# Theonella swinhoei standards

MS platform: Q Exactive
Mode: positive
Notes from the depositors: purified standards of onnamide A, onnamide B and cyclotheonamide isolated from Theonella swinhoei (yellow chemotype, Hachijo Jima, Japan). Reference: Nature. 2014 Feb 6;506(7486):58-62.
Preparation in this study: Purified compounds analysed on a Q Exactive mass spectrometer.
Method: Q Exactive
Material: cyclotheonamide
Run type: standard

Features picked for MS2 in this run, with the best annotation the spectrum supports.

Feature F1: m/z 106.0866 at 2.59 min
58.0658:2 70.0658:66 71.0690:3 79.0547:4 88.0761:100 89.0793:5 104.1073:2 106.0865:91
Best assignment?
Level 2: Diethanolamine | C4H11NO2 | [M+H]+ | OCCNCCO. Belongs to Organonitrogen compounds.
Annotated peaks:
- m/z 106.0865 C4H12NO2+ precursor
- m/z 88.0761 C4H10NO+ (H2O lost)
- m/z 70.0658 C4H8N+ (2 H2O lost)

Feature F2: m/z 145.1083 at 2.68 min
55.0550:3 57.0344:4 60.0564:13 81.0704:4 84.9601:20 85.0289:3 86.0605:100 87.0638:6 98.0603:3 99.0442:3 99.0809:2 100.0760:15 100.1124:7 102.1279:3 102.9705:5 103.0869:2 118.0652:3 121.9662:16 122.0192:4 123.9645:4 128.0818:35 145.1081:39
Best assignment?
C5H13N4O+; most likely C5H12N4O as [M+H]+. No structure assigned. Estimated probability 0.98.
Ranked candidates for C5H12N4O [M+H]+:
- 4-guanidinobutanamide, NC(=O)CCCN=C(N)N, p=46%
- 4-(hydrazinylmethylideneamino)butanamide, NN=CNCCCC(N)=O, p=6%
- N-[3-(diaminomethylideneamino)propyl]formamide, NC(N)=NCCCNC=O, p=4%
- none of these, p=44%
Annotated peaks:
- m/z 145.1081 C5H13N4O+ precursor
- m/z 128.0818 C5H10N3O+ (NH3 lost)
- m/z 86.0605 C4H8NO+ (CH5N3 lost)

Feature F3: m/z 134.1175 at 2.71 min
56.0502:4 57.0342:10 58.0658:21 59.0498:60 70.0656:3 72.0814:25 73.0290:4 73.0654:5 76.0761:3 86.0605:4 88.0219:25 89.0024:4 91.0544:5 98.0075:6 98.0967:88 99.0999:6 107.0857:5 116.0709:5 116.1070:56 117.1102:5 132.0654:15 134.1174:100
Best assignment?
Ion formula C6H16NO2+; adduct and structure open. Estimated probability 1.00.
Annotated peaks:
- m/z 134.1174 C6H16NO2+ precursor
- m/z 116.1070 C6H14NO+ (H2O lost)
- m/z 98.0967 C6H12N+ (2 H2O lost)
- m/z 86.0605 C4H8NO+ (C2H8O lost)
- m/z 73.0654 C4H9O+ (C2H7NO lost)
- m/z 73.0290 C3H5O2+ (C3H11N lost)
- m/z 72.0814 C4H10N+ (C2H6O2 lost)
- m/z 59.0498 C3H7O+ (C3H9NO lost)
- m/z 58.0658 C3H8N+ (C3H8O2 lost)
- m/z 57.0342 C3H5O+ (C3H11NO lost)
- m/z 56.0502 C3H6N+ (C3H10O2 lost)

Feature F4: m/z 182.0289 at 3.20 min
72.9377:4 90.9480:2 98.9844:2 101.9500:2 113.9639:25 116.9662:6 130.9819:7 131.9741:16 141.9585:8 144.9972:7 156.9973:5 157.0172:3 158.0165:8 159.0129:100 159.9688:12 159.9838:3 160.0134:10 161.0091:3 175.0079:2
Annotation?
Unknown.

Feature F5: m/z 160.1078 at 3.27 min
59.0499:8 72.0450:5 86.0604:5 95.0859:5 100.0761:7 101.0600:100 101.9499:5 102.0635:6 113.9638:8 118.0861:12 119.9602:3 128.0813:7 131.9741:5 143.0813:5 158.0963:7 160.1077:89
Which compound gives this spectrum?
C6H14N3O2+; most likely C6H13N3O2 as [M+H]+. No structure assigned. Class: Carboxylic acids and derivatives. Estimated probability 0.95.
Ranked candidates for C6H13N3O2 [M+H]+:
- Guanidinobutyric acid methyl ester, COC(=O)CCCNC(=N)N, p=36%
- delta-guanidinovaleric acid, N=C(N)NCCCCC(=O)O, p=7%
- none of these, p=57%
Annotated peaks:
- m/z 160.1077 C6H14N3O2+ precursor
- m/z 143.0813 C6H11N2O2+ (NH3 lost)
- m/z 128.0813 C5H10N3O+ (CH4O lost)
- m/z 118.0861 C5H12NO2+ (CH2N2 lost)
- m/z 101.0600 C5H9O2+ (CH5N3 lost)
- m/z 100.0761 C5H10NO+ (CH4N2O lost)
- m/z 86.0604 C4H8NO+ (C2H6N2O lost)
- m/z 72.0450 C3H6NO+ (C3H8N2O lost)
- m/z 59.0499 C3H7O+ (C3H7N3O lost)

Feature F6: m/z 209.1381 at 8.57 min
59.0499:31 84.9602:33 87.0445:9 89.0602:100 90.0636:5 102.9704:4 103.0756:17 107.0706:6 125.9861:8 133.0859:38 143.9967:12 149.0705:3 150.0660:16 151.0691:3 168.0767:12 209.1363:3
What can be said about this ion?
C9H21O5+; most likely C9H20O5 as [M+H]+. No structure assigned. Class: Organooxygen compounds. Estimated probability 0.95.
Ranked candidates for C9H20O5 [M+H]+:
- 2-[2-[2-(2-hydroxyethoxy)ethoxy]ethoxy]propan-1-ol, CC(CO)OCCOCCOCCO (in silico), p=16%
- COCCOCCOCCOCCO, p=6%
- none of these, p=78%
Annotated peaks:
- m/z 133.0859 C6H13O3+ (C3H8O2 lost)
- m/z 107.0706 C4H11O3+ (C5H10O2 lost)
- m/z 103.0756 C5H11O2+ (C4H10O3 lost)
- m/z 89.0602 C4H9O2+ (C5H12O3 lost)
- m/z 87.0445 C4H7O2+ (C5H14O3 lost)
- m/z 59.0499 C3H7O+ (C6H14O4 lost)

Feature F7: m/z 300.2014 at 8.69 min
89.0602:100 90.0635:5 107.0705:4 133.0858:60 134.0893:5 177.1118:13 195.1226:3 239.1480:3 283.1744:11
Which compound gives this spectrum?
Best structure, with high confidence: Hexaethylene glycol, OCCOCCOCCOCCOCCOCCO (C12H26O7, [M+NH4]+). Class: Organooxygen compounds. Estimated probability 0.94.
Ranked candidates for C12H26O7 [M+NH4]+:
- Hexaethylene glycol, OCCOCCOCCOCCOCCOCCO, p=94%
- none of these, p=6%
Annotated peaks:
- m/z 283.1744 C12H27O7+ (NH3 lost)
- m/z 133.0858 C6H13O3+ (C6H17NO4 lost)
- m/z 89.0602 C4H9O2+

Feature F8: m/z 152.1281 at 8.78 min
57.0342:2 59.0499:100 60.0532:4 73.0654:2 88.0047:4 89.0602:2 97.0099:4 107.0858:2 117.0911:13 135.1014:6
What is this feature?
C6H18NO3+; most likely C6H14O3 as [M+NH4]+. No structure assigned. Class: Organooxygen compounds. Estimated probability 0.96.
Annotated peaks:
- m/z 135.1014 C6H15O3+ (NH3 lost)
- m/z 117.0911 C6H13O2+ (H2O + NH3 lost)
- m/z 59.0499 C3H7O+ (C3H11NO2 lost)

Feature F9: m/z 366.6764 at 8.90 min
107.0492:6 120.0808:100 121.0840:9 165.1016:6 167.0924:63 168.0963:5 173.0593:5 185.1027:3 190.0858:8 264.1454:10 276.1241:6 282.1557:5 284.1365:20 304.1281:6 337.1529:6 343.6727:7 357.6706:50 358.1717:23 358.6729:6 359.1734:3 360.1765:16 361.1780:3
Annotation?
Unknown.

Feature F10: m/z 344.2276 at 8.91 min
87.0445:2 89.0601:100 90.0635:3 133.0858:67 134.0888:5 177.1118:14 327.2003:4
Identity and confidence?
Best structure, with high confidence: heptaethylene glycol, OCCOCCOCCOCCOCCOCCOCCO (C14H30O8, [M+NH4]+). Class: Organooxygen compounds. Estimated probability 0.96.
Ranked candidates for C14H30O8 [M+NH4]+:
- heptaethylene glycol, OCCOCCOCCOCCOCCOCCOCCO, p=96%
- none of these, p=4%
Annotated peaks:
- m/z 177.1118 C8H17O4+ (C6H17NO4 lost)
- m/z 133.0858 C6H13O3+
- m/z 89.0601 C4H9O2+

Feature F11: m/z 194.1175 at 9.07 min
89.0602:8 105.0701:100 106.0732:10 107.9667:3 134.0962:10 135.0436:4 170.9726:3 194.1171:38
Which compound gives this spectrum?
C11H16NO2+; most likely C11H15NO2 as [M+H]+. No structure assigned. Estimated probability 0.95.
Ranked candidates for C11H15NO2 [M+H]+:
- 3-(2-phenylethylamino)propanoic acid, O=C(O)CCNCCc1ccccc1, p=34%
- none of these, p=66%
Annotated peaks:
- m/z 194.1171 C11H16NO2+ precursor
- m/z 135.0436 C8H7O2+ (C3H9N lost)
- m/z 134.0962 C9H12N+ (C2H4O2 lost)
- m/z 105.0701 C8H9+ (C3H7NO2 lost)

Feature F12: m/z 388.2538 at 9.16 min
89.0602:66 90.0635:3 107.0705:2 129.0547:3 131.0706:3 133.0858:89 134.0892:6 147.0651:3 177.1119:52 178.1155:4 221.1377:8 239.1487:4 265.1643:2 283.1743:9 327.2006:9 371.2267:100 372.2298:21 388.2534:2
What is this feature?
Best structure, with high confidence: Octaethylene glycol, OCCOCCOCCOCCOCCOCCOCCOCCO (C16H34O9, [M+NH4]+). Class: Organooxygen compounds. Estimated probability 0.90.
Ranked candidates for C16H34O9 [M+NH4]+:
- Octaethylene glycol, OCCOCCOCCOCCOCCOCCOCCOCCO, p=90%
- none of these, p=10%
Annotated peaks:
- m/z 388.2534 C16H38NO9+ precursor
- m/z 371.2267 C16H35O9+ (NH3 lost)
- m/z 327.2006 C14H31O8+ (C2H7NO lost)
- m/z 177.1119 C8H17O4+
- m/z 133.0858 C6H13O3+
- m/z 89.0602 C4H9O2+

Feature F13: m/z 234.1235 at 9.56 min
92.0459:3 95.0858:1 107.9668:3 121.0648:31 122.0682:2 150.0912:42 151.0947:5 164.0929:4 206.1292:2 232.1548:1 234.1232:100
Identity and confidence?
C12H16N3O2+; most likely C12H15N3O2 as [M+H]+. No structure assigned. Estimated probability 0.95.
Annotated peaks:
- m/z 234.1232 C12H16N3O2+ precursor
- m/z 150.0912 C9H12NO+ (C3H4N2O lost)
- m/z 121.0648 C8H9O+ (C4H7N3O lost)

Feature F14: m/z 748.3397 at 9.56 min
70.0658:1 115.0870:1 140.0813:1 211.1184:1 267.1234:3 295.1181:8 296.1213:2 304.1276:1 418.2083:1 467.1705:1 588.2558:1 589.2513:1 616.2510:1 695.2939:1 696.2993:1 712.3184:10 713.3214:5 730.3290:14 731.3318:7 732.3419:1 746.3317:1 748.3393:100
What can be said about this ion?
Ion C41H48F2N3O8+; neutral C41H47F2N3O8, RDBE 19; structure open.
Annotated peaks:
- m/z 748.3393 C41H48F2N3O8+ precursor
- m/z 730.3290 C41H46F2N3O7+ (H2O lost)
- m/z 712.3184 C41H44F2N3O6+ (2 H2O lost)
- m/z 695.2939 C41H41F2N2O6+ (2 H2O + NH3 lost)
- m/z 589.2513 C34H35F2N2O5+ (C7H13NO3 lost)
- m/z 467.1705 C26H27O8+
- m/z 418.2083 C26H26F2N3+
- m/z 211.1184 C8H19O6+
- m/z 115.0870 C5H11N2O+

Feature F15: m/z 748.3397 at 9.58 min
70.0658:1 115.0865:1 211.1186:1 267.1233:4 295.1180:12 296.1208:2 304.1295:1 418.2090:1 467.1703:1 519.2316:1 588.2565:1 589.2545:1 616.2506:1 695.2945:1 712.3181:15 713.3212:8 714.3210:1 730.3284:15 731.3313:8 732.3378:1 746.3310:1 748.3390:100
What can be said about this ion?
Not annotated.

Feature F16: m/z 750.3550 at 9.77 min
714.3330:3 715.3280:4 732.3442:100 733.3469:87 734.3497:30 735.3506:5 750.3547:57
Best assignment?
Unknown.

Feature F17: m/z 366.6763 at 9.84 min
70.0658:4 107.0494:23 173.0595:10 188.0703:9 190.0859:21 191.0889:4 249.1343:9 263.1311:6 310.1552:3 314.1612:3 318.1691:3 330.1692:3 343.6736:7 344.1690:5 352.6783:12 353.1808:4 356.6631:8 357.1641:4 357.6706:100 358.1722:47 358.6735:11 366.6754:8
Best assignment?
Unassigned.

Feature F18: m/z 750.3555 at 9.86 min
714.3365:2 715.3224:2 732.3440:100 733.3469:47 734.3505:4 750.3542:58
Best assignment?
No confident match or formula.

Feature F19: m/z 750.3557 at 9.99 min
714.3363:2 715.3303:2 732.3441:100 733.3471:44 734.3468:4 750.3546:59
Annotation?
Not annotated.

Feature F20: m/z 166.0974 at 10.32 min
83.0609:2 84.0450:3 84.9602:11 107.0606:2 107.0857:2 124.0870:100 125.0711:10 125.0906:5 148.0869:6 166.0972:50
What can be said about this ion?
C8H12N3O+; most likely C8H11N3O as [M+H]+. No structure assigned. Class: Organonitrogen compounds. Estimated probability 0.98.
Ranked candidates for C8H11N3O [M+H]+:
- N-(4,6-dimethylpyrimidin-2-yl)acetamide, CC(=O)Nc1nc(C)cc(C)n1, p=5%
- N-(2,5-dimethylpyrimidin-4-yl)acetamide, CC(=O)Nc1nc(C)ncc1C (in silico), p=5%
- none of these, p=90%
Annotated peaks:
- m/z 166.0972 C8H12N3O+ precursor
- m/z 148.0869 C8H10N3+ (H2O lost)
- m/z 125.0711 C6H9N2O+ (C2H3N lost)
- m/z 124.0870 C6H10N3+ (C2H2O lost)

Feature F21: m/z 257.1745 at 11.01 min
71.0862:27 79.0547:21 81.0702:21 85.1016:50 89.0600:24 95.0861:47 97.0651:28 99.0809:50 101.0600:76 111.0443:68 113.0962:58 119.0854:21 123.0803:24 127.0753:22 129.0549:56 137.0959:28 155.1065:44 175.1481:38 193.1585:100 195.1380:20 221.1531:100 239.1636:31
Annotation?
Ion formula C14H25O4+; adduct and structure open. Estimated probability 1.00.
Annotated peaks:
- m/z 239.1636 C14H23O3+ (H2O lost)
- m/z 221.1531 C14H21O2+ (2 H2O lost)
- m/z 195.1380 C12H19O2+ (C2H6O2 lost)
- m/z 193.1585 C13H21O+ (CH2O2 + H2O lost)
- m/z 175.1481 C13H19+ (CH6O4 lost)
- m/z 155.1065 C9H15O2+ (C5H10O2 lost)
- m/z 137.0959 C9H13O+ (C5H12O3 lost)
- m/z 129.0549 C6H9O3+ (C8H16O lost)
- m/z 127.0753 C7H11O2+ (C7H14O2 lost)
- m/z 123.0803 C8H11O+ (C6H14O3 lost)
- m/z 119.0854 C9H11+ (C5H14O4 lost)
- m/z 113.0962 C7H13O+ (C7H12O3 lost)
- m/z 111.0443 C6H7O2+ (C8H18O2 lost)
- m/z 101.0600 C5H9O2+ (C9H16O2 lost)
- m/z 99.0809 C6H11O+ (C8H14O3 lost)
- m/z 97.0651 C6H9O+ (C8H16O3 lost)
- m/z 95.0861 C7H11+ (C7H14O4 lost)
- m/z 85.1016 C6H13+ (C8H12O4 lost)
- m/z 81.0702 C6H9+ (C8H16O4 lost)
- m/z 79.0547 C6H7+ (C8H18O4 lost)
- m/z 71.0862 C5H11+ (C9H14O4 lost)

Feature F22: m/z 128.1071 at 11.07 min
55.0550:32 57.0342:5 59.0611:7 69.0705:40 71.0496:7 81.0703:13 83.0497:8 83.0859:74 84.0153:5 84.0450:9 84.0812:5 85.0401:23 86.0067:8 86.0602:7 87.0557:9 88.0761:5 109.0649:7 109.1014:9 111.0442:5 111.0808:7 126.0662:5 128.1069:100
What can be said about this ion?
Ion formula C7H14NO+; adduct and structure open. Estimated probability 0.99.
Annotated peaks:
- m/z 128.1069 C7H14NO+ precursor
- m/z 111.0808 C7H11O+ (NH3 lost)
- m/z 88.0761 C4H10NO+ (C3H4 lost)
- m/z 86.0602 C4H8NO+ (C3H6 lost)
- m/z 84.0812 C5H10N+ (C2H4O lost)
- m/z 84.0450 C4H6NO+ (C3H8 lost)
- m/z 83.0859 C6H11+ (CH3NO lost)
- m/z 83.0497 C5H7O+ (C2H7N lost)
- m/z 81.0703 C6H9+ (CH5NO lost)
- m/z 71.0496 C4H7O+ (C3H7N lost)
- m/z 69.0705 C5H9+ (C2H5NO lost)
- m/z 57.0342 C3H5O+ (C4H9N lost)
- m/z 55.0550 C4H7+ (C3H7NO lost)

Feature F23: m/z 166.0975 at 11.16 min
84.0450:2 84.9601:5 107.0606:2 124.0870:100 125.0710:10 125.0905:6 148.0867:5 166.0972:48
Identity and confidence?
C8H12N3O+; most likely C8H11N3O as [M+H]+. No structure assigned. Estimated probability 0.99.
Ranked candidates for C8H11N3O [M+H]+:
- N-(4,6-dimethylpyrimidin-2-yl)acetamide, CC(=O)Nc1nc(C)cc(C)n1, p=5%
- N-(2,5-dimethylpyrimidin-4-yl)acetamide, CC(=O)Nc1nc(C)ncc1C (in silico), p=5%
- none of these, p=90%
Annotated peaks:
- m/z 166.0972 C8H12N3O+ precursor
- m/z 148.0867 C8H10N3+ (H2O lost)
- m/z 125.0710 C6H9N2O+ (C2H3N lost)
- m/z 124.0870 C6H10N3+ (C2H2O lost)

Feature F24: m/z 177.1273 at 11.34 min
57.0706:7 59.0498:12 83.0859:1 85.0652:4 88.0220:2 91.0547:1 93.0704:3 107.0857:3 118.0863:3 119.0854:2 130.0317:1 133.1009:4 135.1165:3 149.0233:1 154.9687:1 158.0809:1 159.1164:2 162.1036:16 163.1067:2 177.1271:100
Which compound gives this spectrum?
Ion formula C12H17O+; adduct and structure open. Estimated probability 1.00.
Annotated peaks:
- m/z 177.1271 C12H17O+ precursor
- m/z 162.1036 C11H14O+•
- m/z 159.1164 C12H15+ (H2O lost)
- m/z 135.1165 C10H15+ (C2H2O lost)
- m/z 133.1009 C10H13+ (C2H4O lost)
- m/z 119.0854 C9H11+ (C3H6O lost)
- m/z 107.0857 C8H11+ (C4H6O lost)
- m/z 93.0704 C7H9+ (C5H8O lost)
- m/z 85.0652 C5H9O+ (C7H8 lost)
- m/z 59.0498 C3H7O+ (C9H10 lost)
- m/z 57.0706 C4H9+ (C8H8O lost)

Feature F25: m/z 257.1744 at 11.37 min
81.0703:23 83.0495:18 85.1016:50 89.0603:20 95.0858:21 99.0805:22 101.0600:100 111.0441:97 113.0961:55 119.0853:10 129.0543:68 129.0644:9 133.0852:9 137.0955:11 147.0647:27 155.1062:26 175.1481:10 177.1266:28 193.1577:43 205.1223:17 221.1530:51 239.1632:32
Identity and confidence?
Ion formula C14H25O4+; adduct and structure open. Estimated probability 1.00.
Annotated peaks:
- m/z 221.1530 C14H21O2+ (2 H2O lost)
- m/z 205.1223 C13H17O2+ (CH8O2 lost)
- m/z 175.1481 C13H19+ (CH6O4 lost)
- m/z 155.1062 C9H15O2+ (C5H10O2 lost)
- m/z 147.0647 C6H11O4+ (C8H14 lost)
- m/z 137.0955 C9H13O+ (C5H12O3 lost)
- m/z 129.0543 C6H9O3+ (C8H16O lost)
- m/z 119.0853 C9H11+ (C5H14O4 lost)
- m/z 113.0961 C7H13O+ (C7H12O3 lost)
- m/z 111.0441 C6H7O2+ (C8H18O2 lost)
- m/z 101.0600 C5H9O2+ (C9H16O2 lost)
- m/z 99.0805 C6H11O+ (C8H14O3 lost)
- m/z 95.0858 C7H11+ (C7H14O4 lost)
- m/z 85.1016 C6H13+ (C8H12O4 lost)
- m/z 83.0495 C5H7O+ (C9H18O3 lost)
- m/z 81.0703 C6H9+ (C8H16O4 lost)
